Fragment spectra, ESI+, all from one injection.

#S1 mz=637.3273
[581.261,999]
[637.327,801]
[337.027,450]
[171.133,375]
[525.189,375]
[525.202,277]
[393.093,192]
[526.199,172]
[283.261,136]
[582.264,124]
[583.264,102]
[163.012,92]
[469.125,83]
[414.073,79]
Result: Formula only (level 4): C33H39F3N8O2, [M+H]+. Elutes at 793 s. Collision energy 15.
Assigned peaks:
- 581.261 C29H32F3N8O2+
- 525.189 C25H24F3N8O2+
- 171.133 C6H15N6+

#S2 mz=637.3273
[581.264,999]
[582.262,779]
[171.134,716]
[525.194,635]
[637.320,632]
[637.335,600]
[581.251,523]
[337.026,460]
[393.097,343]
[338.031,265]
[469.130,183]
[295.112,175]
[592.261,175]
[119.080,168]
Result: C33H40F3N8O2+ fits the precursor and fragments; [M+H]+ of C33H39F3N8O2. Structure not assigned. Elutes at 794 s. Collision energy 15.
Assigned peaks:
- 637.320 precursor
- 592.261 C31H33F3N7O2+
- 581.264 C29H32F3N8O2+
- 581.251 C29H32F3N8O2+
- 525.194 C25H24F3N8O2+
- 469.130 C21H16F3N8O2+
- 171.134 C6H15N6+

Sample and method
Acquired on: Waters SYNAPT G2-S
